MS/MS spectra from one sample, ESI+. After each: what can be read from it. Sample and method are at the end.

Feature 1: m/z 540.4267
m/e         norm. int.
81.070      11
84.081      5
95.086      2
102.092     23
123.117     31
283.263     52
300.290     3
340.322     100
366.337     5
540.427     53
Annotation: The ion is C31H58NO6+. Likely class: Fatty Acyls. Observed at 5.4 min.
Peak assignments: 540.427: C31H58NO6+ (precursor); 366.337: C23H44NO2+; 340.322: C21H42NO2+; 283.263: C18H35O2+; 123.117: C9H15+; 102.092: C5H12NO+; 84.081: C5H10N+; 81.070: C6H9+

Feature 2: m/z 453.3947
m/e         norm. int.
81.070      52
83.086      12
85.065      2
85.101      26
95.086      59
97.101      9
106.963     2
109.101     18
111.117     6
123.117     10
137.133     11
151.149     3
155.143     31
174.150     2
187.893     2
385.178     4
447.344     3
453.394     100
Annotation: The ion is C28H53O4+. Likely class: Glycerolipids. Observed at 5.4 min.
Peak assignments: 453.394: C28H53O4+ (precursor); 155.143: C10H19O+; 151.149: C11H19+; 137.133: C10H17+; 123.117: C9H15+; 111.117: C8H15+; 109.101: C8H13+; 97.101: C7H13+; 95.086: C7H11+; 85.101: C6H13+; 83.086: C6H11+; 81.070: C6H9+

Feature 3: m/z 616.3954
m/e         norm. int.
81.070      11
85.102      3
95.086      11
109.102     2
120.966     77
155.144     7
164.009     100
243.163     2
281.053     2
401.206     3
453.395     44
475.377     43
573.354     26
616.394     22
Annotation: [M+Na]+ of PE 25:0, C30H60NO8P. Observed at 5.5 min.
Peak assignments: 616.394: C30H60NNaO8P+ (precursor); 573.354: C28H55NaO8P+; 475.377: C28H52NaO4+; 453.395: C28H53O4+; 164.009: C2H8NNaO4P+; 155.144: C10H19O+; 95.086: C7H11+; 81.070: C6H9+

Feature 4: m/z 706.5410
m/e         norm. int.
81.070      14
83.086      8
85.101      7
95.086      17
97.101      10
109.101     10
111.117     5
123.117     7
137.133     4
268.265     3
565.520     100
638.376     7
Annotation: Lipid: PE 33:0 (C38H76NO8P, [M+H]+). Only the total of carbons and double bonds is known. Observed at 5.5 min.
Peak assignments: 565.520: C36H69O4+; 137.133: C10H17+; 123.117: C9H15+; 111.117: C8H15+; 109.101: C8H13+; 97.101: C7H13+; 95.086: C7H11+; 85.101: C6H13+; 83.086: C6H11+; 81.070: C6H9+

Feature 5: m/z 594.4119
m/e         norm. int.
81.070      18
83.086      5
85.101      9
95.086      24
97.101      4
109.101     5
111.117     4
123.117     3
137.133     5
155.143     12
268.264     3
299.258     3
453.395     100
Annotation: Lipid: PE 25:0 (C30H60NO8P, [M+H]+). Observed at 5.5 min.
Peak assignments: 453.395: C28H53O4+; 155.143: C10H19O+; 137.133: C10H17+; 109.101: C8H13+; 95.086: C7H11+; 85.101: C6H13+; 83.086: C6H11+; 81.070: C6H9+

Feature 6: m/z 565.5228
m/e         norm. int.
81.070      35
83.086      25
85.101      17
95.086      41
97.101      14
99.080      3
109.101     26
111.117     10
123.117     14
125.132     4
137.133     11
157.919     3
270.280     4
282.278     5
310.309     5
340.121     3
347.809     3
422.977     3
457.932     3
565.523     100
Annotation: Ion formula probably C36H69O4+. Observed at 5.5 min.
Peak assignments: 565.523: C36H69O4+ (precursor); 137.133: C10H17+; 125.132: C9H17+; 123.117: C9H15+; 111.117: C8H15+; 109.101: C8H13+; 99.080: C6H11O+; 97.101: C7H13+; 95.086: C7H11+; 85.101: C6H13+; 83.086: C6H11+; 81.070: C6H9+

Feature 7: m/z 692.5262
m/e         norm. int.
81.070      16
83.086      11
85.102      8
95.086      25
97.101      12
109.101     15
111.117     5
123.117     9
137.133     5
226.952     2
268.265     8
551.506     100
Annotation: Lipid: PE 32:0 (C37H74NO8P, [M+H]+). Sum composition; the individual chains are not resolved. Observed at 5.5 min.
Peak assignments: 551.506: C35H67O4+; 268.265: C17H34NO+; 137.133: C10H17+; 123.117: C9H15+; 111.117: C8H15+; 109.101: C8H13+; 97.101: C7H13+; 95.086: C7H11+; 85.102: C6H13+; 83.086: C6H11+; 81.070: C6H9+

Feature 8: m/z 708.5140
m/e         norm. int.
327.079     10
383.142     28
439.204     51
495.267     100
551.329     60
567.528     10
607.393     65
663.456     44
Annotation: Not annotated. Observed at 5.6 min.

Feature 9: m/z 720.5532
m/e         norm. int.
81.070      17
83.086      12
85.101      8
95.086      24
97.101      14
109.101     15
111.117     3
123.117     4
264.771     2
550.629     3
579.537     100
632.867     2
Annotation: PE 34:0, C39H78NO8P, [M+H]+; phosphatidylethanolamine by its class-specific fragments. Sum composition; the individual chains are not resolved. Observed at 5.6 min.
Peak assignments: 579.537: C37H71O4+; 109.101: C8H13+; 97.101: C7H13+; 95.086: C7H11+; 85.101: C6H13+; 83.086: C6H11+; 81.070: C6H9+

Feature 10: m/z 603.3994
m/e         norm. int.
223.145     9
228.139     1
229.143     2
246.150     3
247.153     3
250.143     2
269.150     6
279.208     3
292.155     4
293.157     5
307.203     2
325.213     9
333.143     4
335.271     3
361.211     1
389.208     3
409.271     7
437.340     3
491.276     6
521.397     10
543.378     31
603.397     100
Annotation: Unknown. Observed at 5.7 min.

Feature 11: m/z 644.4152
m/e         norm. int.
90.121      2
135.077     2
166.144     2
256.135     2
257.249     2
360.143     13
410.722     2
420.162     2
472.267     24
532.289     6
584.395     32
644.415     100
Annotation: Unknown. Observed at 5.8 min.

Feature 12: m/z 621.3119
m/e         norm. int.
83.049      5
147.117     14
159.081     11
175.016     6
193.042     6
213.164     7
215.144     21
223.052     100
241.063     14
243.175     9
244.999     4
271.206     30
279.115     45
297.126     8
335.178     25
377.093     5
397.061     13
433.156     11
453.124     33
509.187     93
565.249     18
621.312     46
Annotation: Ion C33H51O7P2+, likely [M+H]+ of C33H50O7P2; structure open. Likely class: Benzene and substituted derivatives. Observed at 5.9 min.
Candidates for C33H50O7P2 [M+H]+, with the chance of each: CC(C)(C)c1ccc(OP2OCC3(CO2)COP(=O)(Oc2ccc(C(C)(C)C)cc2C(C)(C)C)OC3)c(C(C)(C)C)c1, p=30%; CC(C)(C)c1ccc(OP2(=O)OCC3(CO2)COP(=O)(c2ccc(C(C)(C)C)cc2C(C)(C)C)OC3)c(C(C)(C)C)c1 (in silico), p=4%; not listed, p=66%
Peak assignments: 621.312: C33H51O7P2+ (precursor); 565.249: C29H43O7P2+; 509.187: C25H35O7P2+; 453.124: C21H27O7P2+; 433.156: C19H31O7P2+; 397.061: C17H19O7P2+; 377.093: C15H23O7P2+; 335.178: C19H28O3P+; 297.126: C15H22O4P+; 279.115: C15H20O3P+; 271.206: C19H27O+; 243.175: C17H23O+; 241.063: C11H14O4P+; 223.052: C11H12O3P+; 215.144: C15H19O+; 213.164: C16H21+; 175.016: C6H8O4P+; 159.081: C11H11O+; 147.117: C11H15+; 83.049: C5H7O+

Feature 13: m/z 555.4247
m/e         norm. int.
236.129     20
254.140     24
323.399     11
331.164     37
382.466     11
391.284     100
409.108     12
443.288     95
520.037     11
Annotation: Unknown. Observed at 5.9 min.

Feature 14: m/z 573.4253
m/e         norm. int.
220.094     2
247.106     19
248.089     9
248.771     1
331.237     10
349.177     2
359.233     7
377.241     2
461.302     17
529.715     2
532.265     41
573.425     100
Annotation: Unknown. Observed at 6.0 min.

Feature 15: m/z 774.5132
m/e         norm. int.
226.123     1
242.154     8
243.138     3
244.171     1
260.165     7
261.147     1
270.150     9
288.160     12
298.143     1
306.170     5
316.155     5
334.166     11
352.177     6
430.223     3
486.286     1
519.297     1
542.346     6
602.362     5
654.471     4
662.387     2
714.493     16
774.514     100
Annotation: No confident match or formula. Observed at 6.0 min.

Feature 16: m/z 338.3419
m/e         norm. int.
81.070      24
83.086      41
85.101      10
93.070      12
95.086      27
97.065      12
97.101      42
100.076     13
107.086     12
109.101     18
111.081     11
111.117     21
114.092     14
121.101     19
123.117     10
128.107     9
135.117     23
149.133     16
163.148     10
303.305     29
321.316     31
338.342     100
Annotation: Ion C22H44NO+, likely [M+H]+ of C22H43NO; structure open. Likely class: Fatty Acyls. Observed at 6.1 min.
Peak assignments: 338.342: C22H44NO+ (precursor); 321.316: C22H41O+; 303.305: C22H39+; 163.148: C12H19+; 149.133: C11H17+; 135.117: C10H15+; 128.107: C7H14NO+; 123.117: C9H15+; 121.101: C9H13+; 114.092: C6H12NO+; 111.117: C8H15+; 111.081: C7H11O+; 109.101: C8H13+; 107.086: C8H11+; 100.076: C5H10NO+; 97.101: C7H13+; 97.065: C6H9O+; 95.086: C7H11+; 93.070: C7H9+; 85.101: C6H13+; 83.086: C6H11+; 81.070: C6H9+

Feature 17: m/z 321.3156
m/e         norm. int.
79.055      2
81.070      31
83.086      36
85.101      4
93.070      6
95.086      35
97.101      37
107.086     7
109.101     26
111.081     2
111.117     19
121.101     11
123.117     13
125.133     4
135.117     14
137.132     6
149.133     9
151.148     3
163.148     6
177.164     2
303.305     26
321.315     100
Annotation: The ion is C22H41O+. Likely class: Fatty Acyls. Observed at 6.2 min.
Peak assignments: 321.315: C22H41O+ (precursor); 303.305: C22H39+; 177.164: C13H21+; 163.148: C12H19+; 151.148: C11H19+; 149.133: C11H17+; 137.132: C10H17+; 135.117: C10H15+; 125.133: C9H17+; 123.117: C9H15+; 121.101: C9H13+; 111.117: C8H15+; 111.081: C7H11O+; 109.101: C8H13+; 107.086: C8H11+; 97.101: C7H13+; 95.086: C7H11+; 93.070: C7H9+; 85.101: C6H13+; 83.086: C6H11+; 81.070: C6H9+; 79.055: C6H7+

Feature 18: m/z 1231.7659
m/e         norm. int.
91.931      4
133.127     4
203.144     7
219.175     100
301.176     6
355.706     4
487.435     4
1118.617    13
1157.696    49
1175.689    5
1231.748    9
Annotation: No annotation. Observed at 6.3 min.

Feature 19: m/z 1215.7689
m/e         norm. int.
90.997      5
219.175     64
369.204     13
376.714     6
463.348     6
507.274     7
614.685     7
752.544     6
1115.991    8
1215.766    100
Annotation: No annotation. Observed at 6.4 min.

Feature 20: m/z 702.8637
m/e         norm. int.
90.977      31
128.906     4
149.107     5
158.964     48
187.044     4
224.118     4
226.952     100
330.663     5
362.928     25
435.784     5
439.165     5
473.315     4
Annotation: No annotation. Observed at 6.4 min.

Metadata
Sample origin: Bacillus subtilis
Mass spectrometer: Q Exactive
Study design: Non-targeted metabolomics compares extracts of Bacillus subtilis wild type and a surfactin (srf) knockout mutant. Data were processed with MZmine2 and Ion Identity Networking to group adducts and related ions.
Genotype: surfactin (srf) cluster knockout
Study: IIN - Bacillus subtilis delta-SRF
